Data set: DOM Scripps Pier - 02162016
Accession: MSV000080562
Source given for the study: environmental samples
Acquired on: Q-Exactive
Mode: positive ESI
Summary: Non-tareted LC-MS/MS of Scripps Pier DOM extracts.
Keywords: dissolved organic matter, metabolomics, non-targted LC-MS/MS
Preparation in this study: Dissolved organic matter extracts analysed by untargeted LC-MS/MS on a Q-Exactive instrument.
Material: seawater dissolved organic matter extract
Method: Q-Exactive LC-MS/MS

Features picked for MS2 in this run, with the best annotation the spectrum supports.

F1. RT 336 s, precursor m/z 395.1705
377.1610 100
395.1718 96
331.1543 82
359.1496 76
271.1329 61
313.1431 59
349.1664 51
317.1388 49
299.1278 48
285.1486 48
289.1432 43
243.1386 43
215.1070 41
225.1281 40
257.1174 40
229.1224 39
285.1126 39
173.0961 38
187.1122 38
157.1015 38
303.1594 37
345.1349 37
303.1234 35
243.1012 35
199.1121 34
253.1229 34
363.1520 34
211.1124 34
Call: The ion is C20H27O8+. Likely class: Prenol lipids. Estimated probability 1.00.

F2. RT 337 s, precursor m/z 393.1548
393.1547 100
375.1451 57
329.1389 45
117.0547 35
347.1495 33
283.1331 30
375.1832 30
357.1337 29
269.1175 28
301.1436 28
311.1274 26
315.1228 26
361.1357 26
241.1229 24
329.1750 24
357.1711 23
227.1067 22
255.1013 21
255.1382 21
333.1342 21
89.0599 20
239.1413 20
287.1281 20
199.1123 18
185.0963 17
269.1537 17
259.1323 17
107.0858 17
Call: The ion is C20H25O8+. Estimated probability 0.99.

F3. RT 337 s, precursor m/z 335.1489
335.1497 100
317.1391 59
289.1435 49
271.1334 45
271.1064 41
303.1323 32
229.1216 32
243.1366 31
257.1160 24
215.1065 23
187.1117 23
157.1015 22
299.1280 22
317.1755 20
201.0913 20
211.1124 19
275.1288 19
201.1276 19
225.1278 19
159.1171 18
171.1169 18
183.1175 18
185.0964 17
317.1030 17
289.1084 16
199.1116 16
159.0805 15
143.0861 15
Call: The ion is C18H23O6+. Estimated probability 1.00.

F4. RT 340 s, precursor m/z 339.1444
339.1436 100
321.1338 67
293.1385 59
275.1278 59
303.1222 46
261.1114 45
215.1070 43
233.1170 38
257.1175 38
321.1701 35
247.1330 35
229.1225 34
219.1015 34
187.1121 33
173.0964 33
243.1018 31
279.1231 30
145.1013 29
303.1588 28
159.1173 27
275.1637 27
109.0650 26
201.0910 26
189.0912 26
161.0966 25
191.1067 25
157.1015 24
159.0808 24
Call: Likely formula C17H22O7 ([M+H]+, ion C17H23O7+). Estimated probability 0.93.

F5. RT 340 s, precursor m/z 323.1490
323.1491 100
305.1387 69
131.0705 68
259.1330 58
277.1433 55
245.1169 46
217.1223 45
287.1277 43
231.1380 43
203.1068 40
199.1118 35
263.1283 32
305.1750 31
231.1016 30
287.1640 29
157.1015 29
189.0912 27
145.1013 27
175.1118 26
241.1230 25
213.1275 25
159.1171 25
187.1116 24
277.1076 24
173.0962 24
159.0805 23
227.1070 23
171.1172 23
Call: The ion is C17H23O6+. Estimated probability 1.00.

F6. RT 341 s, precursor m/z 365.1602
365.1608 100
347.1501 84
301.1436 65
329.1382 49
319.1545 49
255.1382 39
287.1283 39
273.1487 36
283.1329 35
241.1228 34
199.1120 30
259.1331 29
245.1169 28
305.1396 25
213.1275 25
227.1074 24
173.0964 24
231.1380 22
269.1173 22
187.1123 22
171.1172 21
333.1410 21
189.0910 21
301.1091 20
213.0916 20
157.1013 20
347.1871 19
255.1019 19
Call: The ion is C19H25O7+. Estimated probability 1.00.

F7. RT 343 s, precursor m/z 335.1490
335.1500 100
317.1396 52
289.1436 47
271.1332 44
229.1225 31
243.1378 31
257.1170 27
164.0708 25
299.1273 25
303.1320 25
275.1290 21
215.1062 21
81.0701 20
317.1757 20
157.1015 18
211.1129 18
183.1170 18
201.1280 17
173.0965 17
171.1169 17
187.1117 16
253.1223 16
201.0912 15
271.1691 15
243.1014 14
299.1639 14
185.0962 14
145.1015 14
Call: The ion is C18H23O6+. Estimated probability 1.00.

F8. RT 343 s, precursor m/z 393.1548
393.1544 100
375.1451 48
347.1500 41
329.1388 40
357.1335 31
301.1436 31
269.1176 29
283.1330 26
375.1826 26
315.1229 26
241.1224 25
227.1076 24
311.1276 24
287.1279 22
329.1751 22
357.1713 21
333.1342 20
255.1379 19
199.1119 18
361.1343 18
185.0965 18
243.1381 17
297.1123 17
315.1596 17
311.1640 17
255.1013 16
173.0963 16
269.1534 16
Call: The ion is C20H25O8+. Estimated probability 1.00.

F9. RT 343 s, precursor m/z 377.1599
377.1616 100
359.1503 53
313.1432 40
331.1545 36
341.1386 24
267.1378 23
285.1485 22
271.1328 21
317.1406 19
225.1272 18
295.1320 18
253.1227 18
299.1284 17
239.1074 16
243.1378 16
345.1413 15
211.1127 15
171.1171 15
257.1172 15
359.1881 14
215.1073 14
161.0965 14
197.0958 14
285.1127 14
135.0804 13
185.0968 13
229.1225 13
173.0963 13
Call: The ion is C20H25O7+. Estimated probability 1.00.

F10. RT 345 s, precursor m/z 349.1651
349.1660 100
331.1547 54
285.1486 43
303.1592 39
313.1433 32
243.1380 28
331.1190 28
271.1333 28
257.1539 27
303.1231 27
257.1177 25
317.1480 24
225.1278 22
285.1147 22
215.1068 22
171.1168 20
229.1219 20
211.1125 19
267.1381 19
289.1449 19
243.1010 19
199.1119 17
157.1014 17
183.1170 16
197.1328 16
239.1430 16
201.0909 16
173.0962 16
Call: The ion is C19H25O6+. Estimated probability 1.00.

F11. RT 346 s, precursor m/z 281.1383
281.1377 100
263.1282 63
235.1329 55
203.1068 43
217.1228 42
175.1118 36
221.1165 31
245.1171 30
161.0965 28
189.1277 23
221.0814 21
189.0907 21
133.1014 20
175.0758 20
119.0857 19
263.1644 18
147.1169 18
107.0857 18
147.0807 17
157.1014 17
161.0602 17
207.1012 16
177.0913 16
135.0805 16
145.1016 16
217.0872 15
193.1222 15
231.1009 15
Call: The ion is C15H21O5+. Estimated probability 1.00.

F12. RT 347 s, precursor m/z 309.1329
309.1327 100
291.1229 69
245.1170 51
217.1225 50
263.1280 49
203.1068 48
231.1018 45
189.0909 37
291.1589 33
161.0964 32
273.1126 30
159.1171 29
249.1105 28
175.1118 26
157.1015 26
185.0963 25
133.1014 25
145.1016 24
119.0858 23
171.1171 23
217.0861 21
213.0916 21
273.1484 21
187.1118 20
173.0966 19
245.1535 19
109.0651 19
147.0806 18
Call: The ion is C16H21O6+. Estimated probability 1.00.

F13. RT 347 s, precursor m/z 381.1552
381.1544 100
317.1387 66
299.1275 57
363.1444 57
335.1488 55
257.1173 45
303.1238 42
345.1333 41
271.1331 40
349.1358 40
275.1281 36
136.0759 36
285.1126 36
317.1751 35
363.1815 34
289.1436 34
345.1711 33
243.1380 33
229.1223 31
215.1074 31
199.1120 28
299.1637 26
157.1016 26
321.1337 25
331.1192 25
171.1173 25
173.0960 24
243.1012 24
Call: Likely formula C19H24O8 ([M+H]+, ion C19H25O8+). Estimated probability 0.92.

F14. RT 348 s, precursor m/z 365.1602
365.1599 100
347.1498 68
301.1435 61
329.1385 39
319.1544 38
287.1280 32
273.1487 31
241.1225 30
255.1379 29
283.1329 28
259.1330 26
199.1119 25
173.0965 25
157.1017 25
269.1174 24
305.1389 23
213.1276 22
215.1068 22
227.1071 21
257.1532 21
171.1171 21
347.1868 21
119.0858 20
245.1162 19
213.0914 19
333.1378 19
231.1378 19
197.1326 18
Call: The ion is C19H25O7+. Estimated probability 1.00.

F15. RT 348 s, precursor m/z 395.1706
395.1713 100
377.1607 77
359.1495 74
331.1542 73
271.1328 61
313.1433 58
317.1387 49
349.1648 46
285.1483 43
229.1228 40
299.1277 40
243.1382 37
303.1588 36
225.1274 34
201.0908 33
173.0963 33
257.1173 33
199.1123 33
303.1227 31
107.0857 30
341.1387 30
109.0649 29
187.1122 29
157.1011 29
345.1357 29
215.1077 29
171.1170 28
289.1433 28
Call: The ion is C20H27O8+. Estimated probability 1.00.

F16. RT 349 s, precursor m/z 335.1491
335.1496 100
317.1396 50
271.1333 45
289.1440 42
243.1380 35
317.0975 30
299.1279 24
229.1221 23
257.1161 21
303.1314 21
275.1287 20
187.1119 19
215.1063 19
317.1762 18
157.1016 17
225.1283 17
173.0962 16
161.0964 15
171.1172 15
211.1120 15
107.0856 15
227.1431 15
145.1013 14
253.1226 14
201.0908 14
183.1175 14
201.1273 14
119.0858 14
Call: The ion is C18H23O6+. Estimated probability 1.00.

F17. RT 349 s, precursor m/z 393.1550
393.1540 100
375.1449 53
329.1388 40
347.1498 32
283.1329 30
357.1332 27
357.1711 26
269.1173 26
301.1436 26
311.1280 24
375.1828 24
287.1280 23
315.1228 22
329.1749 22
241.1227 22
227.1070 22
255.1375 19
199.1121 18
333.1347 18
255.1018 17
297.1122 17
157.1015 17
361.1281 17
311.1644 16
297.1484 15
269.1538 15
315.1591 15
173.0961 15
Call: The ion is C20H25O8+. Estimated probability 1.00.

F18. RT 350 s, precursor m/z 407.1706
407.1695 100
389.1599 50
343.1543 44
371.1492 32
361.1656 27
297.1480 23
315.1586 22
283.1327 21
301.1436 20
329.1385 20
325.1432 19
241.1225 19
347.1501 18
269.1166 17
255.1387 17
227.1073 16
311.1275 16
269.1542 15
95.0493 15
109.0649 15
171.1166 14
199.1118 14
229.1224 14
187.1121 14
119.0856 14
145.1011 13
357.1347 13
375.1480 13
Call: Likely formula C21H26O8 ([M+H]+, ion C21H27O8+). Estimated probability 0.86.

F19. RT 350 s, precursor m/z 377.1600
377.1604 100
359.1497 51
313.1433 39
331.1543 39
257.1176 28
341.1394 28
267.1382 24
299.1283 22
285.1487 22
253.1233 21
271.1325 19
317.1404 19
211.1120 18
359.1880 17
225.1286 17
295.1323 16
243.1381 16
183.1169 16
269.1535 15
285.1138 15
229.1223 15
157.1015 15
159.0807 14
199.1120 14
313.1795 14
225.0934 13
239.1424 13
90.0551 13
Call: The ion is C20H25O7+. Estimated probability 1.00.

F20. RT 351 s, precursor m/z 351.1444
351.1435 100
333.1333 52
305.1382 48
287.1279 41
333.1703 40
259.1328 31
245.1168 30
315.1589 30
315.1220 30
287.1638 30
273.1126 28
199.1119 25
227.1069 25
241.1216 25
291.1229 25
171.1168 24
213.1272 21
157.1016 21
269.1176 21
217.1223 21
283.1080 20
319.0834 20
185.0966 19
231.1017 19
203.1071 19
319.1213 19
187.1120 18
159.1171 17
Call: The ion is C18H23O7+. Estimated probability 1.00.

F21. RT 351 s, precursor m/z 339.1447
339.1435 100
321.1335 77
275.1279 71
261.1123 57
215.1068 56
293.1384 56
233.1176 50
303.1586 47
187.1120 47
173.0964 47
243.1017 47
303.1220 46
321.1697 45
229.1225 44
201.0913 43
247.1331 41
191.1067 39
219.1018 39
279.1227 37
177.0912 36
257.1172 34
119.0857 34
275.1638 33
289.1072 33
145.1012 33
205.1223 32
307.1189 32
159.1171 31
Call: Likely formula C17H22O7 ([M+H]+, ion C17H23O7+). Estimated probability 0.94.

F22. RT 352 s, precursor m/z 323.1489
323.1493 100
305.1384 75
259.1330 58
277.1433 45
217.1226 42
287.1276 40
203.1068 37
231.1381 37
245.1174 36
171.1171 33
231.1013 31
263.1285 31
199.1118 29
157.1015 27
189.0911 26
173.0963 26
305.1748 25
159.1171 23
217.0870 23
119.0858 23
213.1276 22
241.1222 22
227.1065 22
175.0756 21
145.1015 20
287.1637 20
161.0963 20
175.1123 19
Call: The ion is C17H23O6+. Estimated probability 1.00.
